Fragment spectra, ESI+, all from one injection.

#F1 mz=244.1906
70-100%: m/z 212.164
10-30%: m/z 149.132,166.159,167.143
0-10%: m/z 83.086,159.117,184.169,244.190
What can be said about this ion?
Fragments: 212.164 C12H22NO2+, 149.132 C11H17+. Ion C13H26NO3+, likely [M+H]+ of C13H25NO3; structure open. Estimated probability 1.00. RT 469 s.

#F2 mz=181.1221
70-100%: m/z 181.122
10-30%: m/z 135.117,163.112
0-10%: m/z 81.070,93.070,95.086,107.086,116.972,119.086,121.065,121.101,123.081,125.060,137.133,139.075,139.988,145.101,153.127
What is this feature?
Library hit: Dihydroactinidiolide; C11H16O2; [M+H]+; CC1(C)CCCC2(C)OC(=O)C=C12. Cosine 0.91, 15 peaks. RT 456 s.

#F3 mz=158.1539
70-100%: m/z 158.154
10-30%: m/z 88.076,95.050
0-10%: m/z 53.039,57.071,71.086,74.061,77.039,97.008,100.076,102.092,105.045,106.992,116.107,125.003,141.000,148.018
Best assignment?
Fragment formulas: 102.092 C5H12NO+, 88.076 C4H10NO+, 74.061 C3H8NO+. Ion C9H20NO+, likely [M+H]+ of C9H19NO; structure open. Estimated probability 0.93. RT 463 s.
Candidates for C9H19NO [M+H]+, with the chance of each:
Nonanamide, CCCCCCCCC(N)=O 16%
not listed 84%

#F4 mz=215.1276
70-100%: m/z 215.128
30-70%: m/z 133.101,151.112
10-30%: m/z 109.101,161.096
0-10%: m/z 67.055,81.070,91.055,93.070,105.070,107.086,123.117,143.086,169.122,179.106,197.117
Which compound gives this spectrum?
Peaks explained: 151.112 C10H15O+, 133.101 C10H13+, 109.101 C8H13+. The ion is C11H19O4+. Estimated probability 1.00. RT 450 s.

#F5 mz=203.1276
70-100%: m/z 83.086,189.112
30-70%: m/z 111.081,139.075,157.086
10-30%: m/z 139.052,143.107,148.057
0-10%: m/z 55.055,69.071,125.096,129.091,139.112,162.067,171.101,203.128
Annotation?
Main product ions: 189.112 C9H17O4+, 111.081 C7H11O+, 83.086 C6H11+. Ion C10H19O4+, likely [M+H]+ of C10H18O4; structure open. Class: Fatty Acyls. Estimated probability 0.97. RT 469 s.
Candidates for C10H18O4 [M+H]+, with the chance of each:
8-ethoxy-8-oxooctanoic acid, CCOC(=O)CCCCCCC(=O)O 18%
Dimethyl suberate, COC(=O)CCCCCCC(=O)OC 13%
Sebacic acid, O=C(O)CCCCCCCCC(=O)O 9%
COC(=O)CCCCCCCC(=O)O 8%
not listed 52%

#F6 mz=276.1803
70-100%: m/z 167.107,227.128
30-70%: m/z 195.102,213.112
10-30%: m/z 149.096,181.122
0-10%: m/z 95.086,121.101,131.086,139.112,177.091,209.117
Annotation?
Assigned ions: 227.128 C12H19O4+, 213.112 C11H17O4+, 167.107 C10H15O2+. The ion is C13H26NO5+. Estimated probability 1.00. RT 463 s.

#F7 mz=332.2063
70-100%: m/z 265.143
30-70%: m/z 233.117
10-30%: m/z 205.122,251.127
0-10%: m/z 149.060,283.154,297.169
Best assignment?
Fragment formulas: 265.143 C15H21O4+, 233.117 C14H17O3+, 205.122 C13H17O2+. The ion is C16H30NO6+. Estimated probability 0.99. RT 453 s.

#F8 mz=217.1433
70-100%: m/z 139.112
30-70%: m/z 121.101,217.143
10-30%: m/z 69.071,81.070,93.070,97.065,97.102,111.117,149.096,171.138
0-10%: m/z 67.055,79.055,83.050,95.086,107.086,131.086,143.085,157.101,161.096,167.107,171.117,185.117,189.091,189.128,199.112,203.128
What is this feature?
C11H20O4, [M+H]+: 10-Methoxy-10-oxodecanoic acid or an isomer (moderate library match). O=C(O)CCCCCCCCC(=O)OC. (Hydroxy acids and derivatives). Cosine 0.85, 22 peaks. RT 470 s.

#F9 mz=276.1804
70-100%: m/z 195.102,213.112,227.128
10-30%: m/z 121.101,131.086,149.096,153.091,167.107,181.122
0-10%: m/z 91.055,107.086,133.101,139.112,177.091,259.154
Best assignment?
The ion is C13H26NO5+. Estimated probability 1.00. RT 442 s.

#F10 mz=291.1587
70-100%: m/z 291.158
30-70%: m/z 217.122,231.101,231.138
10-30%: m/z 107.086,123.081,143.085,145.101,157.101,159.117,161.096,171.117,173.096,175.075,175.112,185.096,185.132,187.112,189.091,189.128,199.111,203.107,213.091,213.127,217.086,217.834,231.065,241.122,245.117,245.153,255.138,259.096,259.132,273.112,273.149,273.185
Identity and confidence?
The ion is C17H23O4+. Estimated probability 1.00. RT 458 s.

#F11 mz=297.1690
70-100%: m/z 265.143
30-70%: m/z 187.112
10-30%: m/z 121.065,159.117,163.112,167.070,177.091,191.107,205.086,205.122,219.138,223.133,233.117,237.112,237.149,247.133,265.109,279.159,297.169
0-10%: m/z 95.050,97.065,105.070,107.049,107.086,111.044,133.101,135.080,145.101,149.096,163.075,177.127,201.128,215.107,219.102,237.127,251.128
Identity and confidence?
Ion C16H25O5+, likely [M+H]+ of C16H24O5; structure open. Estimated probability 0.83. RT 471 s.

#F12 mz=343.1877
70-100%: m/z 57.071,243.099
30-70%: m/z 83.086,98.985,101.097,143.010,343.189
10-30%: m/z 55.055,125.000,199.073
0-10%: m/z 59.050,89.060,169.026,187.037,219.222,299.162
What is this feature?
Ion C14H32O7P+, likely [M+H]+ of C14H31O7P; structure open. Class: Organic phosphoric acids and derivatives. Estimated probability 0.95. RT 465 s.
Candidates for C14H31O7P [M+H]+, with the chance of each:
bis(2-butoxyethyl) 2-hydroxyethyl phosphate, CCCCOCCOP(=O)(OCCO)OCCOCCCC 30%
CCCCOCCOCCOP(=O)(O)OCCOCCCC (in silico) 11%
not listed 59%

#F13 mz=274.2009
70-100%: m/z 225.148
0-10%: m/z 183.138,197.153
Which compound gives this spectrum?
Ion C14H28NO4+, likely [M+NH4]+ of C14H24O4; structure open. Estimated probability 0.96. RT 451 s.

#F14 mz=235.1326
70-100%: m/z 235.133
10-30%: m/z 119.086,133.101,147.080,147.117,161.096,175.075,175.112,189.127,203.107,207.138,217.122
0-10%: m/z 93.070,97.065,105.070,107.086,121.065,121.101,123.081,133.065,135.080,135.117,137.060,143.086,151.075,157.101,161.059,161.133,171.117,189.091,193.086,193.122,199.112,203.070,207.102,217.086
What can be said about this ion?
Main product ions: 217.122 C14H17O2+, 175.112 C12H15O+, 175.075 C11H11O2+. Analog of Terrecyclic Acid (C=C1C(=O)CC2C3CCC(C(=O)O)C12CC3(C)C); mass difference -14.0157, -CH2. 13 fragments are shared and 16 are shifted. Ion C14H19O3+, neutral C14H18O3. The formula is firmer than the structure. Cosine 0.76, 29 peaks. RT 448 s.

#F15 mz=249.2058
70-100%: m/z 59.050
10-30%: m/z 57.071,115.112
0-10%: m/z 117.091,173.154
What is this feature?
The ion is C13H29O4+. Estimated probability 1.00. RT 467 s.

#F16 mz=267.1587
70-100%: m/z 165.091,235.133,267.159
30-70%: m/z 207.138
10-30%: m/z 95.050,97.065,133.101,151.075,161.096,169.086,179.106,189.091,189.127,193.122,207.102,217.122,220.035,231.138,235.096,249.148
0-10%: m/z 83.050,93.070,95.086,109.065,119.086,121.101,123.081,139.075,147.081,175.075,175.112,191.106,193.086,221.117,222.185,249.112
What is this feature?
The ion is C15H23O4+. Estimated probability 1.00. RT 444 s.

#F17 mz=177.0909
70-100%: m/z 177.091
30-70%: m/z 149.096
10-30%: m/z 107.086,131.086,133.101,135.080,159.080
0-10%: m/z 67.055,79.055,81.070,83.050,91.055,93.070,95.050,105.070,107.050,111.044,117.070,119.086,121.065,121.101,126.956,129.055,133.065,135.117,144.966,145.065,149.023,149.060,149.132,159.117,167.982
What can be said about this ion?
The ion is C11H13O2+. Estimated probability 1.00. RT 464 s.

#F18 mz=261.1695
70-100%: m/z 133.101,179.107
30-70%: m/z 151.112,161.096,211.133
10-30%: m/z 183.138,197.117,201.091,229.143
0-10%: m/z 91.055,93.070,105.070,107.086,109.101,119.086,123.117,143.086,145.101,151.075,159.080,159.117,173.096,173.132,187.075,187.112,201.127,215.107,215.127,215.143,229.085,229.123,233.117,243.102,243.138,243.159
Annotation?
Ion C13H25O5+, likely [M+H]+ of C13H24O5; structure open. Estimated probability 0.99. RT 456 s.

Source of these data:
Organism listed for the study: Synechococcus and Environmental
Instrument: Q-Exactive HF
Preparation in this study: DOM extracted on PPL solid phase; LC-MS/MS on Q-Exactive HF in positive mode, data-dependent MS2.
Sample metadata: method: Q-Exactive HF, positive mode, MS2
Title: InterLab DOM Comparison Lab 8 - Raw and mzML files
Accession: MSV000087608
